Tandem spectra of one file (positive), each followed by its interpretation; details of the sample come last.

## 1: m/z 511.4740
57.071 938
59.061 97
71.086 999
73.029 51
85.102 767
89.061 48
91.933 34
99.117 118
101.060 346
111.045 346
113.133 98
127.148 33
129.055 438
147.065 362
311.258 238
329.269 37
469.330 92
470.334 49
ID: The ion is C32H63O4+. Retention 7.3 min.
Fragment ions: 57.071 = C4H9+ | 71.086 = C5H11+ | 73.029 = C3H5O2+ | 85.102 = C6H13+ | 99.117 = C7H15+ | 101.060 = C5H9O2+ | 111.045 = C6H7O2+ | 113.133 = C8H17+ | 129.055 = C6H9O3+ | 147.065 = C6H11O4+ | 311.258 = C19H35O3+

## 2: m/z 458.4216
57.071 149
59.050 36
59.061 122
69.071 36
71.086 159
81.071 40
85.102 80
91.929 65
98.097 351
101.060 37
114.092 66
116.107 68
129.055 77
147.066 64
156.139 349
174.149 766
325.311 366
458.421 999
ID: The ion is C27H56NO4+. Class: Fatty Acyls. Retention 7.3 min.
Fragment ions: 57.071 = C4H9+ | 59.050 = C3H7O+ | 69.071 = C5H9+ | 71.086 = C5H11+ | 81.071 = C6H9+ | 85.102 = C6H13+ | 98.097 = C6H12N+ | 101.060 = C5H9O2+ | 114.092 = C6H12NO+ | 116.107 = C6H14NO+ | 129.055 = C6H9O3+ | 147.066 = C6H11O4+ | 156.139 = C9H18NO+ | 174.149 = C9H20NO2+ | 325.311 = C21H41O2+ (C6H15NO2 lost) | 458.421 = precursor

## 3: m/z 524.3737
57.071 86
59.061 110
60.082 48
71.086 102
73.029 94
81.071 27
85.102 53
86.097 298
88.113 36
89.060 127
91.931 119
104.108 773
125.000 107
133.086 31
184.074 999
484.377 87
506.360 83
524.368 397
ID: Level 3: LPC 18:0 | C26H54NO7P | [M+H]+. Retention 7.3 min.
Fragment ions: 57.071 = C4H9+ | 60.082 = C3H10N+ | 71.086 = C5H11+ | 73.029 = C3H5O2+ | 85.102 = C6H13+ | 86.097 = C5H12N+ | 104.108 = C5H14NO+ | 125.000 = C2H6O4P+ | 506.360 = C26H53NO6P+ (H2O lost) | 524.368 = precursor

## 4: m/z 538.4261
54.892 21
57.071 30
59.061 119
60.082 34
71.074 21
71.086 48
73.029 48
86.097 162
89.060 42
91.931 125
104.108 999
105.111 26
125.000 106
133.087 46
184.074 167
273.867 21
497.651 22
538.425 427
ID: The ion is C28H61NO6P+. Retention 7.3 min.
Fragment ions: 71.086 = C5H11+ | 73.029 = C3H5O2+ | 86.097 = C5H12N+ | 104.108 = C5H14NO+ | 125.000 = C2H6O4P+ | 538.425 = precursor

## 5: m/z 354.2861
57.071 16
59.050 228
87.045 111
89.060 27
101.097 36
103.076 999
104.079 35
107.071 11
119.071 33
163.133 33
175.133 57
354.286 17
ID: Ion C17H40NO6+, likely [M+NH4]+ of C17H36O6; structure open. Retention 7.3 min.
Chance of each structure for C17H36O6 [M+NH4]+: CCCCOCCOCCOCOCCOCCOCCCC: 0.42 | something else: 0.58
Fragment ions: 59.050 = C3H7O+ | 87.045 = C4H7O2+ | 103.076 = C5H11O2+ | 175.133 = C9H19O3+ (C8H21NO3 lost) | 354.286 = precursor

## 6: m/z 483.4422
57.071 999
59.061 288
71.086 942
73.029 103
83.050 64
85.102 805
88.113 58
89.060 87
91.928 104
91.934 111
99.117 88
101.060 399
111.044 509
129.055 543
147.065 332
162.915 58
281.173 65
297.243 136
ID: Ion C30H59O4+, likely [M+H]+ of C30H58O4; structure open. Class: Fatty Acyls. Retention 7.3 min.
Chance of each structure for C30H58O4 [M+H]+: bis(10-methylundecyl) hexanedioate, CC(C)CCCCCCCCCOC(=O)CCCCC(=O)OCCCCCCCCCC(C)C: 0.24 | didodecyl hexanedioate, CCCCCCCCCCCCOC(=O)CCCCC(=O)OCCCCCCCCCCCC: 0.09 | bis(2-ethyldecyl) hexanedioate, CCCCCCCCC(CC)COC(=O)CCCCC(=O)OCC(CC)CCCCCCCC: 0.05 | bis(2-butyloctyl) hexanedioate, CCCCCCC(CCCC)COC(=O)CCCCC(=O)OCC(CCCC)CCCCCC: 0.04 | something else: 0.58
Fragment ions: 57.071 = C4H9+ | 71.086 = C5H11+ | 73.029 = C3H5O2+ | 83.050 = C5H7O+ | 85.102 = C6H13+ | 99.117 = C7H15+ | 101.060 = C5H9O2+ | 111.044 = C6H7O2+ | 129.055 = C6H9O3+ | 147.065 = C6H11O4+ | 297.243 = C18H33O3+ (C12H26O lost)

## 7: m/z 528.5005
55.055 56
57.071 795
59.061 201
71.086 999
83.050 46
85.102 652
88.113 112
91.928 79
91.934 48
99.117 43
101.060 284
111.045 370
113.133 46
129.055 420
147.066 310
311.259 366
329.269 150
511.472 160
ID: Ion C32H66NO4+, likely [M+NH4]+ of C32H62O4; structure open. Retention 7.3 min.
Chance of each structure for C32H62O4 [M+NH4]+: bis(11-methyldodecyl) hexanedioate, CC(C)CCCCCCCCCCOC(=O)CCCCC(=O)OCCCCCCCCCCC(C)C: 0.23 | ditridecyl hexanedioate, CCCCCCCCCCCCCOC(=O)CCCCC(=O)OCCCCCCCCCCCCC: 0.06 | bis(3-butylnonyl) hexanedioate, CCCCCCC(CCCC)CCOC(=O)CCCCC(=O)OCCC(CCCC)CCCCCC: 0.05 | something else: 0.66
Fragment ions: 55.055 = C4H7+ | 57.071 = C4H9+ | 71.086 = C5H11+ | 83.050 = C5H7O+ | 85.102 = C6H13+ | 99.117 = C7H15+ | 101.060 = C5H9O2+ | 111.045 = C6H7O2+ | 113.133 = C8H17+ | 129.055 = C6H9O3+ | 147.066 = C6H11O4+ | 329.269 = C19H37O4+ (C13H29N lost) | 511.472 = C32H63O4+ (NH3 lost)

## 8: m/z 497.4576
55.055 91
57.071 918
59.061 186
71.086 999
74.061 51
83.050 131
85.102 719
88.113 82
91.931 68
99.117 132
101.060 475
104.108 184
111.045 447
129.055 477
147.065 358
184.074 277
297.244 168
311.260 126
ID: The ion is C31H61O4+. Retention 7.3 min.
Fragment ions: 55.055 = C4H7+ | 57.071 = C4H9+ | 71.086 = C5H11+ | 83.050 = C5H7O+ | 85.102 = C6H13+ | 99.117 = C7H15+ | 101.060 = C5H9O2+ | 111.045 = C6H7O2+ | 129.055 = C6H9O3+ | 147.065 = C6H11O4+ | 297.244 = C18H33O3+ | 311.260 = C19H35O3+ (C12H26O lost)

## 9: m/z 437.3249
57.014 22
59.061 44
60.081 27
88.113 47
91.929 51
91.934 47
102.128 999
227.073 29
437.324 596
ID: Not annotated. Retention 7.4 min.

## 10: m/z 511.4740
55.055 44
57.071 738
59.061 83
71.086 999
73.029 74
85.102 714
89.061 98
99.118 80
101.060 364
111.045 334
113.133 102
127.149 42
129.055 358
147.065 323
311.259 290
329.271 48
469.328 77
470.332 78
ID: The ion is C32H63O4+. Retention 7.4 min.
Fragment ions: 55.055 = C4H7+ | 57.071 = C4H9+ | 71.086 = C5H11+ | 73.029 = C3H5O2+ | 85.102 = C6H13+ | 99.118 = C7H15+ | 101.060 = C5H9O2+ | 111.045 = C6H7O2+ | 113.133 = C8H17+ | 127.149 = C9H19+ | 129.055 = C6H9O3+ | 147.065 = C6H11O4+ | 311.259 = C19H35O3+ | 329.271 = C19H37O4+ (C13H26 lost)

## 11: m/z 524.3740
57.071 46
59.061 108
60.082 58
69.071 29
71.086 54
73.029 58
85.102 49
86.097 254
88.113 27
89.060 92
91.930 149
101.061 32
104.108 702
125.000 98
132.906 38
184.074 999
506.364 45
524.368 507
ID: Fragments are those of a lysophosphatidylcholine. Mass fits LPC 18:0, C26H54NO7P, as [M+H]+. Retention 7.4 min.
Fragment ions: 57.071 = C4H9+ | 60.082 = C3H10N+ | 71.086 = C5H11+ | 73.029 = C3H5O2+ | 85.102 = C6H13+ | 86.097 = C5H12N+ | 104.108 = C5H14NO+ | 125.000 = C2H6O4P+ | 506.364 = C26H53NO6P+ (H2O lost)

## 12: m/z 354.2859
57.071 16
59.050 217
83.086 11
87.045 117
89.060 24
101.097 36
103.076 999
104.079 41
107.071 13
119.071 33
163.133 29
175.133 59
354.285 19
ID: Ion C17H40NO6+, likely [M+NH4]+ of C17H36O6; structure open. Retention 7.5 min.
Chance of each structure for C17H36O6 [M+NH4]+: CCCCOCCOCCOCOCCOCCOCCCC: 0.42 | something else: 0.58
Fragment ions: 59.050 = C3H7O+ | 87.045 = C4H7O2+ | 103.076 = C5H11O2+ | 175.133 = C9H19O3+ (C8H21NO3 lost) | 354.285 = precursor

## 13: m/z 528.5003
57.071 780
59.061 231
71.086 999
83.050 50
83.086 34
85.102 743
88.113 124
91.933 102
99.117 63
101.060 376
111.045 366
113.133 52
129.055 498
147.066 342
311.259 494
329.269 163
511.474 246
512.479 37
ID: Ion C32H66NO4+, likely [M+NH4]+ of C32H62O4; structure open. Class: Fatty Acyls. Retention 7.5 min.
Chance of each structure for C32H62O4 [M+NH4]+: bis(11-methyldodecyl) hexanedioate, CC(C)CCCCCCCCCCOC(=O)CCCCC(=O)OCCCCCCCCCCC(C)C: 0.23 | ditridecyl hexanedioate, CCCCCCCCCCCCCOC(=O)CCCCC(=O)OCCCCCCCCCCCCC: 0.06 | bis(3-butylnonyl) hexanedioate, CCCCCCC(CCCC)CCOC(=O)CCCCC(=O)OCCC(CCCC)CCCCCC: 0.05 | something else: 0.66
Fragment ions: 57.071 = C4H9+ | 71.086 = C5H11+ | 83.050 = C5H7O+ | 85.102 = C6H13+ | 99.117 = C7H15+ | 101.060 = C5H9O2+ | 111.045 = C6H7O2+ | 113.133 = C8H17+ | 129.055 = C6H9O3+ | 147.066 = C6H11O4+ | 329.269 = C19H37O4+ (C13H29N lost) | 511.474 = C32H63O4+ (NH3 lost)

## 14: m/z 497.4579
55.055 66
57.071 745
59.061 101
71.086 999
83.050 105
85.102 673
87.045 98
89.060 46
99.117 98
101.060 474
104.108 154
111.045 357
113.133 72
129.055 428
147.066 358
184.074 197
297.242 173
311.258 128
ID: The ion is C31H61O4+. Retention 7.5 min.
Fragment ions: 55.055 = C4H7+ | 57.071 = C4H9+ | 71.086 = C5H11+ | 83.050 = C5H7O+ | 85.102 = C6H13+ | 87.045 = C4H7O2+ | 99.117 = C7H15+ | 101.060 = C5H9O2+ | 111.045 = C6H7O2+ | 113.133 = C8H17+ | 129.055 = C6H9O3+ | 147.066 = C6H11O4+ | 297.242 = C18H33O3+ | 311.258 = C19H35O3+ (C12H26O lost)

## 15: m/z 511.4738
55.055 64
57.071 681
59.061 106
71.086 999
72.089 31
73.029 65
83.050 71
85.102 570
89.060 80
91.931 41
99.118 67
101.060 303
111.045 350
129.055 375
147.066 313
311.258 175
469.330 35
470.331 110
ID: The ion is C32H63O4+. Retention 7.6 min.
Fragment ions: 55.055 = C4H7+ | 57.071 = C4H9+ | 71.086 = C5H11+ | 73.029 = C3H5O2+ | 83.050 = C5H7O+ | 85.102 = C6H13+ | 99.118 = C7H15+ | 101.060 = C5H9O2+ | 111.045 = C6H7O2+ | 129.055 = C6H9O3+ | 147.066 = C6H11O4+ | 311.258 = C19H35O3+

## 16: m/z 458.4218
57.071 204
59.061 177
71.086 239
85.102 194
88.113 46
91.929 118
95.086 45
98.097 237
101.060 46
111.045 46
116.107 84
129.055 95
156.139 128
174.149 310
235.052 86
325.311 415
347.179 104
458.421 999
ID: The ion is C27H56NO4+. Retention 7.6 min.
Chance of each structure for C27H55NO4 [M+H]+: CCCCCCCCCCCCCCCCCC(=O)OC(C)CN(CC(C)O)CC(C)O (in silico): 0.12 | something else: 0.88
Fragment ions: 57.071 = C4H9+ | 71.086 = C5H11+ | 85.102 = C6H13+ | 88.113 = C5H14N+ | 95.086 = C7H11+ | 98.097 = C6H12N+ | 101.060 = C5H9O2+ | 111.045 = C6H7O2+ | 116.107 = C6H14NO+ | 129.055 = C6H9O3+ | 156.139 = C9H18NO+ | 174.149 = C9H20NO2+ | 325.311 = C21H41O2+ (C6H15NO2 lost) | 458.421 = precursor

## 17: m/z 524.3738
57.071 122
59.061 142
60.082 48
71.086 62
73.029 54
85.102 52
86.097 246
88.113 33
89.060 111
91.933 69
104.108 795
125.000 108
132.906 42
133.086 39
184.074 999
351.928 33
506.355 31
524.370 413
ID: [M+H]+ of LPC 18:0, C26H54NO7P (rule-based lipid annotation). Branching and the place of the chain on the backbone are not determined. Retention 7.6 min.
Fragment ions: 57.071 = C4H9+ | 60.082 = C3H10N+ | 71.086 = C5H11+ | 73.029 = C3H5O2+ | 85.102 = C6H13+ | 86.097 = C5H12N+ | 104.108 = C5H14NO+ | 125.000 = C2H6O4P+ | 524.370 = precursor

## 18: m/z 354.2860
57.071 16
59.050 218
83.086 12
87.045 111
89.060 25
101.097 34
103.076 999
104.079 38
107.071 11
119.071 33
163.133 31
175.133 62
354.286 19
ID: Ion C17H40NO6+, likely [M+NH4]+ of C17H36O6; structure open. Retention 7.6 min.
Chance of each structure for C17H36O6 [M+NH4]+: CCCCOCCOCCOCOCCOCCOCCCC: 0.42 | something else: 0.58
Fragment ions: 59.050 = C3H7O+ | 87.045 = C4H7O2+ | 103.076 = C5H11O2+ | 175.133 = C9H19O3+ (C8H21NO3 lost) | 354.286 = precursor

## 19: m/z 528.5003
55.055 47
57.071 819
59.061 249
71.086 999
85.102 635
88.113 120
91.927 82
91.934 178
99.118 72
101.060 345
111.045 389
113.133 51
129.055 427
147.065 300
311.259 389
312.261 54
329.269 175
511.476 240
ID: Ion C32H66NO4+, likely [M+NH4]+ of C32H62O4; structure open. Retention 7.6 min.
Chance of each structure for C32H62O4 [M+NH4]+: bis(11-methyldodecyl) hexanedioate, CC(C)CCCCCCCCCCOC(=O)CCCCC(=O)OCCCCCCCCCCC(C)C: 0.23 | ditridecyl hexanedioate, CCCCCCCCCCCCCOC(=O)CCCCC(=O)OCCCCCCCCCCCCC: 0.06 | bis(3-butylnonyl) hexanedioate, CCCCCCC(CCCC)CCOC(=O)CCCCC(=O)OCCC(CCCC)CCCCCC: 0.05 | something else: 0.66
Fragment ions: 55.055 = C4H7+ | 57.071 = C4H9+ | 71.086 = C5H11+ | 85.102 = C6H13+ | 99.118 = C7H15+ | 101.060 = C5H9O2+ | 111.045 = C6H7O2+ | 113.133 = C8H17+ | 129.055 = C6H9O3+ | 147.065 = C6H11O4+ | 329.269 = C19H37O4+ (C13H29N lost) | 511.476 = C32H63O4+ (NH3 lost)

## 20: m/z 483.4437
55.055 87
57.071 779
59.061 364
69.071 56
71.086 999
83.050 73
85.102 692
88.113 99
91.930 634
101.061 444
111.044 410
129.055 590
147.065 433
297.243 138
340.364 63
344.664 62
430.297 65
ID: Ion C30H59O4+, likely [M+H]+ of C30H58O4; structure open. Class: Fatty Acyls. Retention 7.6 min.
Chance of each structure for C30H58O4 [M+H]+: bis(10-methylundecyl) hexanedioate, CC(C)CCCCCCCCCOC(=O)CCCCC(=O)OCCCCCCCCCC(C)C: 0.24 | didodecyl hexanedioate, CCCCCCCCCCCCOC(=O)CCCCC(=O)OCCCCCCCCCCCC: 0.09 | bis(2-ethyldecyl) hexanedioate, CCCCCCCCC(CC)COC(=O)CCCCC(=O)OCC(CC)CCCCCCCC: 0.05 | bis(2-butyloctyl) hexanedioate, CCCCCCC(CCCC)COC(=O)CCCCC(=O)OCC(CCCC)CCCCCC: 0.04 | something else: 0.58
Fragment ions: 55.055 = C4H7+ | 57.071 = C4H9+ | 69.071 = C5H9+ | 71.086 = C5H11+ | 83.050 = C5H7O+ | 85.102 = C6H13+ | 101.061 = C5H9O2+ | 111.044 = C6H7O2+ | 129.055 = C6H9O3+ | 147.065 = C6H11O4+ | 297.243 = C18H33O3+ (C12H26O lost)

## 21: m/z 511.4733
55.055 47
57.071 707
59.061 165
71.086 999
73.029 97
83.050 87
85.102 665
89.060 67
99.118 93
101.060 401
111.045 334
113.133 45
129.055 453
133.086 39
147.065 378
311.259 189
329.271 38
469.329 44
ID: The ion is C32H63O4+. Retention 7.7 min.
Fragment ions: 55.055 = C4H7+ | 57.071 = C4H9+ | 71.086 = C5H11+ | 73.029 = C3H5O2+ | 83.050 = C5H7O+ | 85.102 = C6H13+ | 99.118 = C7H15+ | 101.060 = C5H9O2+ | 111.045 = C6H7O2+ | 113.133 = C8H17+ | 129.055 = C6H9O3+ | 147.065 = C6H11O4+ | 311.259 = C19H35O3+

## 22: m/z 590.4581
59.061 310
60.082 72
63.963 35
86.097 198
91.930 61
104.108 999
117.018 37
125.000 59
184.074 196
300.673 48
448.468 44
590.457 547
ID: The ion is C32H65NO6P+. Retention 7.7 min.
Fragment ions: 60.082 = C3H10N+ | 86.097 = C5H12N+ | 104.108 = C5H14NO+ | 125.000 = C2H6O4P+ | 590.457 = precursor

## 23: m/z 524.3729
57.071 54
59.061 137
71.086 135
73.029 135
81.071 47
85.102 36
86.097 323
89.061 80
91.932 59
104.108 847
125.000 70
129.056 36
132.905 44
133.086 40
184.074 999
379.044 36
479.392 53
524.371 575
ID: LPC 18:0, C26H54NO7P, [M+H]+; lysophosphatidylcholine by its class-specific fragments. Retention 7.7 min.
Fragment ions: 57.071 = C4H9+ | 71.086 = C5H11+ | 73.029 = C3H5O2+ | 81.071 = C6H9+ | 86.097 = C5H12N+ | 104.108 = C5H14NO+ | 125.000 = C2H6O4P+ | 524.371 = precursor

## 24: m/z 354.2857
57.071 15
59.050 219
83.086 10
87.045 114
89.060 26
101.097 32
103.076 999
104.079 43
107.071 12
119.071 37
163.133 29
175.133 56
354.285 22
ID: Ion C17H40NO6+, likely [M+NH4]+ of C17H36O6; structure open. Retention 7.7 min.
Chance of each structure for C17H36O6 [M+NH4]+: CCCCOCCOCCOCOCCOCCOCCCC: 0.42 | something else: 0.58
Fragment ions: 59.050 = C3H7O+ | 87.045 = C4H7O2+ | 103.076 = C5H11O2+ | 175.133 = C9H19O3+ (C8H21NO3 lost) | 354.285 = precursor

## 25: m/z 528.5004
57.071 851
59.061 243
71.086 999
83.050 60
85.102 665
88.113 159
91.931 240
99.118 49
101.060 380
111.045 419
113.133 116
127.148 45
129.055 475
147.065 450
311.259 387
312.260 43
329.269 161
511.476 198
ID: Ion C32H66NO4+, likely [M+NH4]+ of C32H62O4; structure open. Class: Fatty Acyls. Retention 7.7 min.
Chance of each structure for C32H62O4 [M+NH4]+: bis(11-methyldodecyl) hexanedioate, CC(C)CCCCCCCCCCOC(=O)CCCCC(=O)OCCCCCCCCCCC(C)C: 0.23 | ditridecyl hexanedioate, CCCCCCCCCCCCCOC(=O)CCCCC(=O)OCCCCCCCCCCCCC: 0.06 | bis(3-butylnonyl) hexanedioate, CCCCCCC(CCCC)CCOC(=O)CCCCC(=O)OCCC(CCCC)CCCCCC: 0.05 | something else: 0.66
Fragment ions: 57.071 = C4H9+ | 71.086 = C5H11+ | 83.050 = C5H7O+ | 85.102 = C6H13+ | 99.118 = C7H15+ | 101.060 = C5H9O2+ | 111.045 = C6H7O2+ | 113.133 = C8H17+ | 127.148 = C9H19+ | 129.055 = C6H9O3+ | 147.065 = C6H11O4+ | 329.269 = C19H37O4+ (C13H29N lost) | 511.476 = C32H63O4+ (NH3 lost)

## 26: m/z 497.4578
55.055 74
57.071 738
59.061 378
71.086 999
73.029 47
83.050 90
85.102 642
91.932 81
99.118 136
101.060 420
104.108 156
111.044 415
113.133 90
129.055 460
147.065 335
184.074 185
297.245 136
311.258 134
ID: The ion is C31H61O4+. Retention 7.8 min.
Fragment ions: 55.055 = C4H7+ | 57.071 = C4H9+ | 71.086 = C5H11+ | 73.029 = C3H5O2+ | 83.050 = C5H7O+ | 85.102 = C6H13+ | 99.118 = C7H15+ | 101.060 = C5H9O2+ | 111.044 = C6H7O2+ | 113.133 = C8H17+ | 129.055 = C6H9O3+ | 147.065 = C6H11O4+ | 297.245 = C18H33O3+ | 311.258 = C19H35O3+ (C12H26O lost)

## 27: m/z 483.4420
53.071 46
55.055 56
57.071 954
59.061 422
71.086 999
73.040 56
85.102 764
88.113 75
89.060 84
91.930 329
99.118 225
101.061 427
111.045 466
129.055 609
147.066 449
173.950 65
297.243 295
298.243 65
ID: Ion C30H59O4+, likely [M+H]+ of C30H58O4; structure open. Class: Fatty Acyls. Retention 7.8 min.
Chance of each structure for C30H58O4 [M+H]+: bis(10-methylundecyl) hexanedioate, CC(C)CCCCCCCCCOC(=O)CCCCC(=O)OCCCCCCCCCC(C)C: 0.24 | didodecyl hexanedioate, CCCCCCCCCCCCOC(=O)CCCCC(=O)OCCCCCCCCCCCC: 0.09 | bis(2-ethyldecyl) hexanedioate, CCCCCCCCC(CC)COC(=O)CCCCC(=O)OCC(CC)CCCCCCCC: 0.05 | bis(2-butyloctyl) hexanedioate, CCCCCCC(CCCC)COC(=O)CCCCC(=O)OCC(CCCC)CCCCCC: 0.04 | something else: 0.58
Fragment ions: 55.055 = C4H7+ | 57.071 = C4H9+ | 71.086 = C5H11+ | 85.102 = C6H13+ | 99.118 = C7H15+ | 101.061 = C5H9O2+ | 111.045 = C6H7O2+ | 129.055 = C6H9O3+ | 147.066 = C6H11O4+ | 297.243 = C18H33O3+ (C12H26O lost)

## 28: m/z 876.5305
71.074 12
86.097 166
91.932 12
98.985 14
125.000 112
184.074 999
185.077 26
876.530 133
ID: Not annotated. Retention 7.8 min.

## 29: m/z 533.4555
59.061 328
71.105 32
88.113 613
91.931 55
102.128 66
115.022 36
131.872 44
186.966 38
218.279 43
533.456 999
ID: The ion is C29H61N2O6+. This ion alone may not settle the call. Retention 7.8 min.
Fragment ions: 59.061 = C2H7N2+ | 88.113 = C5H14N+ | 102.128 = C6H16N+ | 533.456 = precursor

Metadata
Organism or sample type: Homo sapiens
MS platform: Q-Exactive
Preparation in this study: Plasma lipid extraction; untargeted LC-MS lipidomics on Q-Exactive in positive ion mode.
Run details: material: plasma; clinical group: normal control; method: positive mode LC-MS, Q-Exactive
Dataset: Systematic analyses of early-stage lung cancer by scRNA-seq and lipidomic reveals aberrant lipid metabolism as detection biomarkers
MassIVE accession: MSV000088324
